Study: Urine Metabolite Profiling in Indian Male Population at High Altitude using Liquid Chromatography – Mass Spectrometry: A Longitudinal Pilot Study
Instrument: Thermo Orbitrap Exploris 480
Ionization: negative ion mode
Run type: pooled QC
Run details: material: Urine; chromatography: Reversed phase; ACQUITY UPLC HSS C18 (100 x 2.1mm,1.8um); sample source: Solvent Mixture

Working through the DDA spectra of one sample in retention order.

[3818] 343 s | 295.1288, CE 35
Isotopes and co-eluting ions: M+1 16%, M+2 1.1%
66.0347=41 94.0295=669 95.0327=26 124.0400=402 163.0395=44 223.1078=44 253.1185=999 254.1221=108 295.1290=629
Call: Likely formula C14H20N2O5 ([M-H]-, ion C14H19N2O5-). Class: Carboxylic acids and derivatives. Estimated probability 0.99.
Candidates for C14H20N2O5 [M-H]-, with the chance of each: CC(=O)NC(CCCCn1c(C=O)ccc1CO)C(=O)O (in silico), p=0.19; other, p=0.81
Fragment ions: 66.0347: C4H4N-; 94.0295: C5H4NO-; 124.0400: C6H6NO2-; 163.0395: C9H7O3-; 223.1078: C11H15N2O3- (loss of C3H4O2); 253.1185: C12H17N2O4- (loss of C2H2O); 295.1290: C14H19N2O5- precursor

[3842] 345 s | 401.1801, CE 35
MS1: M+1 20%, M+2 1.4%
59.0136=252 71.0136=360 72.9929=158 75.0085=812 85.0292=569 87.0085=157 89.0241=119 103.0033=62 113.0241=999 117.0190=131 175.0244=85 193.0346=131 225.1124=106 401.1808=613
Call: Likely formula C19H30O9 ([M-H]-, ion C19H29O9-). Estimated probability 0.98.
Fragment ions: 59.0136: C2H3O2-; 71.0136: C3H3O2-; 72.9929: C2HO3-; 75.0085: C2H3O3-; 85.0292: C4H5O2-; 87.0085: C3H3O3-; 89.0241: C3H5O3-; 103.0033: C3H3O4-; 113.0241: C5H5O3-; 117.0190: C4H5O4-; 175.0244: C6H7O6-; 193.0346: C6H9O7-; 225.1124: C12H17O4-; 401.1808: C19H29O9- precursor

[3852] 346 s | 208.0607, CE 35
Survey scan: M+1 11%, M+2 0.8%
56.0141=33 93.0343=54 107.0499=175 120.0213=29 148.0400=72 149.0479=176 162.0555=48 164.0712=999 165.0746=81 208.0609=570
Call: Ion formula C10H10NO4-; adduct and structure open. Class: Carboxylic acids and derivatives. Estimated probability 1.00.
Fragment ions: 93.0343: C6H5O-; 107.0499: C7H7O-; 148.0400: C8H6NO2- (loss of C2H4O2); 149.0479: C8H7NO2-•; 162.0555: C9H8NO2- (loss of CH2O2); 164.0712: C9H10NO2- (loss of CO2); 208.0609: C10H10NO4- precursor

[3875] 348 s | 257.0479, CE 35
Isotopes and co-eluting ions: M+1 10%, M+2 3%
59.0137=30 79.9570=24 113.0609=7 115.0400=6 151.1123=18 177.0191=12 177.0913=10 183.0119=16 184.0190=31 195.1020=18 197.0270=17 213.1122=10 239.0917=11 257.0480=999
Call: Ion formula C11H13O5S-; adduct and structure open. Estimated probability 1.00.
Fragment ions: 59.0137: C2H3O2-; 113.0609: C6H9O2-; 115.0400: C5H7O3-; 177.0191: C9H5O4- (loss of C2H8OS); 177.0913: C11H13O2- (loss of SO3); 183.0119: C8H7O3S- (loss of C3H6O2); 184.0190: C8H8O3S-•; 197.0270: C9H9O3S- (loss of C2H4O2); 257.0480: C11H13O5S- precursor

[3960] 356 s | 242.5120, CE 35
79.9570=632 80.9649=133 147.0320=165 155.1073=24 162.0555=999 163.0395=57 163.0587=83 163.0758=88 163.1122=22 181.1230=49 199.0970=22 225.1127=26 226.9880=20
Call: Unknown.

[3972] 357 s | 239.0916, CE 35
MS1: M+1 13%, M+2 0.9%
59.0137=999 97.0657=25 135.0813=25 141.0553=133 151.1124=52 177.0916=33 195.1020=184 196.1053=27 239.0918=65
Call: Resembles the [M-H]- spectrum of 12-hydroxyjasmonic acid (O=C(O)CC1CCC(=O)C1CC=CCCO, m/z 225.1132); the precursor differs by +O -H2. 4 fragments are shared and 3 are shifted. Likely C12H16O5, observed as [M-H]-. Most simply CH2 oxidized to a carbonyl, position undetermined. The link is tentative.
Fragment ions: 59.0137: C2H3O2-; 97.0657: C6H9O-; 135.0813: C9H11O-; 151.1124: C10H15O- (loss of C2O4); 177.0916: C11H13O2- (loss of CH2O3); 195.1020: C11H15O3- (loss of CO2); 239.0918: C12H15O5- precursor

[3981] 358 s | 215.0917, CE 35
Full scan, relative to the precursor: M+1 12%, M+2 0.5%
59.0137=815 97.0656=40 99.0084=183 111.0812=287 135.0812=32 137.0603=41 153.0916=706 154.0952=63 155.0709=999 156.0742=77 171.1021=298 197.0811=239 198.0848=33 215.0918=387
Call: Ion formula C10H15O5-; adduct and structure open. Estimated probability 1.00.
Fragment ions: 59.0137: C2H3O2-; 99.0084: C4H3O3-; 111.0812: C7H11O-; 137.0603: C8H9O2- (loss of C2H6O3); 153.0916: C9H13O2- (loss of CH2O3); 155.0709: C8H11O3- (loss of C2H4O2); 171.1021: C9H15O3- (loss of CO2); 197.0811: C10H13O4- (loss of H2O); 215.0918: C10H15O5- precursor

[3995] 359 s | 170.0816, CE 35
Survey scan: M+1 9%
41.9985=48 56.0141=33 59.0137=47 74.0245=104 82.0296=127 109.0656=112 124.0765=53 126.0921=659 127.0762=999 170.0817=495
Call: Ion formula C8H12NO3-; adduct and structure open. Estimated probability 1.00.
Fragment ions: 41.9985: CNO-; 59.0137: C2H3O2-; 74.0245: C2H4NO2- (loss of C6H8O); 82.0296: C4H4NO- (loss of C4H8O2); 109.0656: C7H9O- (loss of CH3NO2); 124.0765: C7H10NO- (loss of CH2O2); 126.0921: C7H12NO- (loss of CO2); 127.0762: C7H11O2- (loss of HNCO); 170.0817: C8H12NO3- precursor

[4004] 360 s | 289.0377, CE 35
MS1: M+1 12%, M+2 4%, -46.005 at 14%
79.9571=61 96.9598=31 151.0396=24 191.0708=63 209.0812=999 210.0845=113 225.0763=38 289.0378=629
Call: Ion formula C11H13O7S-; adduct and structure open. Estimated probability 1.00.
Fragment ions: 191.0708: C11H11O3- (loss of H2O4S); 209.0812: C11H13O4- (loss of SO3); 289.0378: C11H13O7S- precursor

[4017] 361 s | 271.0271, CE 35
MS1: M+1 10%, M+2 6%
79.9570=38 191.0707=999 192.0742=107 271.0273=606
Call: Likely formula C11H12O6S ([M-H]-, ion C11H11O6S-). Estimated probability 0.99.
Candidates for C11H12O6S [M-H]-, with the chance of each: 5-(4'-Hydroxyphenyl)-gamma-valerolactone 4'-sulfate, O=C1CCC(Cc2ccc(OS(=O)(=O)O)cc2)O1, p=0.15; 5-(Hydroxyphenyl)-gamma-valerolactone-O-sulphate, O=C1CCC(Cc2cccc(OS(=O)(=O)O)c2)O1, p=0.03; other, p=0.82
Fragment ions: 191.0707: C11H11O3- (loss of SO3); 271.0273: C11H11O6S- precursor

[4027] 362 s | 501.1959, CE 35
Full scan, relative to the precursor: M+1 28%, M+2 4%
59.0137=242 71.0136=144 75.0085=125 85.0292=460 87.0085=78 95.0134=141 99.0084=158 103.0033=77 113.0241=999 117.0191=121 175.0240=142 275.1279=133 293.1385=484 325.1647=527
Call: Likely formula C23H34O12 ([M-H]-, ion C23H33O12-). Estimated probability 0.99.
Fragment ions: 59.0137: C2H3O2-; 71.0136: C3H3O2-; 75.0085: C2H3O3-; 85.0292: C4H5O2-; 87.0085: C3H3O3-; 95.0134: C5H3O2-; 99.0084: C4H3O3-; 103.0033: C3H3O4-; 113.0241: C5H5O3-; 117.0191: C4H5O4-; 175.0240: C6H7O6-; 275.1279: C16H19O4-; 293.1385: C16H21O5-; 325.1647: C17H25O6-

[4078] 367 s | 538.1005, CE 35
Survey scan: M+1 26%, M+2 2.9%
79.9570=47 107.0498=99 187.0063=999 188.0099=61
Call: Unassigned.

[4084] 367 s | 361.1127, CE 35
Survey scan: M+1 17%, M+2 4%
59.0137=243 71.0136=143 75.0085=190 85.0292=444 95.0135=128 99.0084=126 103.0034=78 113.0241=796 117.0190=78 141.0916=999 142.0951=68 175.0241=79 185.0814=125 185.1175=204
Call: Likely formula C15H22O10 ([M-H]-, ion C15H21O10-). Estimated probability 0.99.
Fragment ions: 59.0137: C2H3O2-; 71.0136: C3H3O2-; 75.0085: C2H3O3-; 85.0292: C4H5O2-; 95.0135: C5H3O2-; 99.0084: C4H3O3-; 103.0034: C3H3O4-; 113.0241: C5H5O3-; 117.0190: C4H5O4-; 141.0916: C8H13O2-; 175.0241: C6H7O6-; 185.0814: C9H13O4-; 185.1175: C10H17O3-

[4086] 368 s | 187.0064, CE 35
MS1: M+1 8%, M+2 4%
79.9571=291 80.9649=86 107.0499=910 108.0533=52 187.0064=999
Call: Ion formula C7H7O4S-; adduct and structure open. Class: Organic sulfuric acids and derivatives. Estimated probability 1.00.
Fragment ions: 80.9649: HO3S-; 107.0499: C7H7O- (loss of SO3); 187.0064: C7H7O4S- precursor

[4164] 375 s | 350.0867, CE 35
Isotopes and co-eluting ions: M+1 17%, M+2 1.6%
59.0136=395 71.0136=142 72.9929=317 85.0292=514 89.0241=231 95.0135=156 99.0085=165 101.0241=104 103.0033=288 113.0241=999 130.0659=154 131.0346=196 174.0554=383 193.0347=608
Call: Likely formula C16H17NO8 ([M-H]-, ion C16H16NO8-). Estimated probability 1.00.
Candidates for C16H17NO8 [M-H]-, with the chance of each: Indolylacetylglucuronide, O=C(Cc1c[nH]c2ccccc12)OC1OC(C(=O)O)C(O)C(O)C1O, p=0.14; other, p=0.86
Fragment ions: 59.0136: C2H3O2-; 71.0136: C3H3O2-; 72.9929: C2HO3-; 85.0292: C4H5O2-; 89.0241: C3H5O3-; 95.0135: C5H3O2-; 99.0085: C4H3O3-; 101.0241: C4H5O3-; 103.0033: C3H3O4-; 113.0241: C5H5O3-; 130.0659: C9H8N-; 131.0346: C5H7O4-; 174.0554: C10H8NO2-; 193.0347: C6H9O7-

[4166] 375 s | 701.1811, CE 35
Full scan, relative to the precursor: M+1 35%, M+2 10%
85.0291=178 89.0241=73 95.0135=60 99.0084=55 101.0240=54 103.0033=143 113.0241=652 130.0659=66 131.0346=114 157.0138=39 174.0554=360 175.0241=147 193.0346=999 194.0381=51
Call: Ion formula C32H33N2O16-; adduct and structure open. Estimated probability 0.96.
Candidates for C16H17NO8 [2M-H]-, with the chance of each: Indolylacetylglucuronide, O=C(Cc1c[nH]c2ccccc12)OC1OC(C(=O)O)C(O)C(O)C1O, p=0.19; O=C(O)C1OC(OC2C(=NO)C=Cc3ccccc32)C(O)C(O)C1O, p=0.08; O=C(Cc1cc2ccccc2[nH]1)OC1OC(C(=O)O)C(O)C(O)C1O (in silico), p=0.04; other, p=0.69
Fragment ions: 85.0291: C4H5O2-; 89.0241: C3H5O3-; 95.0135: C5H3O2-; 99.0084: C4H3O3-; 101.0240: C4H5O3-; 103.0033: C3H3O4-; 113.0241: C5H5O3-; 130.0659: C9H8N-; 131.0346: C5H7O4-; 174.0554: C10H8NO2-; 175.0241: C6H7O6-; 193.0346: C6H9O7-

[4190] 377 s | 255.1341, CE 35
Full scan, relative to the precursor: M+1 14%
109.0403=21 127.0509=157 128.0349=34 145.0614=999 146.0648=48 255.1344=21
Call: Ion formula C12H19N2O4-; adduct and structure open. Class: Carboxylic acids and derivatives. Estimated probability 1.00.
Fragment ions: 127.0509: C5H7N2O2-; 145.0614: C5H9N2O3-; 255.1344: C12H19N2O4- precursor

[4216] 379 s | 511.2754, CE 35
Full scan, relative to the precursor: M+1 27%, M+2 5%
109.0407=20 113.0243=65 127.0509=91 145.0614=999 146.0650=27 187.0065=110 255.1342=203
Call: Ion formula C24H39N4O8-; adduct and structure open. Class: Carboxylic acids and derivatives. This ion alone may not settle the call. Estimated probability 0.97.
Fragment ions: 113.0243: C5H5O3-; 127.0509: C5H7N2O2-; 145.0614: C5H9N2O3-; 255.1342: C12H19N2O4-

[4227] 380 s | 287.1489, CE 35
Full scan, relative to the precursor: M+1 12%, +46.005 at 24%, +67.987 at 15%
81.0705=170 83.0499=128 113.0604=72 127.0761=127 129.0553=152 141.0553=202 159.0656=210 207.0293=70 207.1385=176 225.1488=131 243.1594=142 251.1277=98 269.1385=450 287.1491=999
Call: Likely formula C14H24O6 ([M-H]-, ion C14H23O6-). Estimated probability 0.99.
Fragment ions: 81.0705: C6H9-; 83.0499: C5H7O-; 113.0604: C6H9O2-; 127.0761: C7H11O2-; 129.0553: C6H9O3-; 141.0553: C7H9O3-; 159.0656: C7H11O4-; 207.1385: C13H19O2- (loss of CH4O4); 225.1488: C13H21O3- (loss of CH2O3); 243.1594: C13H23O4- (loss of CO2); 251.1277: C14H19O4- (loss of 2 H2O); 269.1385: C14H21O5- (loss of H2O); 287.1491: C14H23O6- precursor

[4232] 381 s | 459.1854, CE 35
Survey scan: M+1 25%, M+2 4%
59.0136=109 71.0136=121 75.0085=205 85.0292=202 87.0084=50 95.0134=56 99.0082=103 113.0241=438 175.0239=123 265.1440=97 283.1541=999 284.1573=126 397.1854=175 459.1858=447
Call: Likely formula C21H32O11 ([M-H]-, ion C21H31O11-). Estimated probability 0.98.
Fragment ions: 59.0136: C2H3O2-; 71.0136: C3H3O2-; 75.0085: C2H3O3-; 85.0292: C4H5O2-; 87.0084: C3H3O3-; 95.0134: C5H3O2-; 99.0082: C4H3O3-; 113.0241: C5H5O3-; 175.0239: C6H7O6-; 265.1440: C15H21O4-; 283.1541: C15H23O5-; 397.1854: C20H29O8- (loss of CH2O3); 459.1858: C21H31O11- precursor
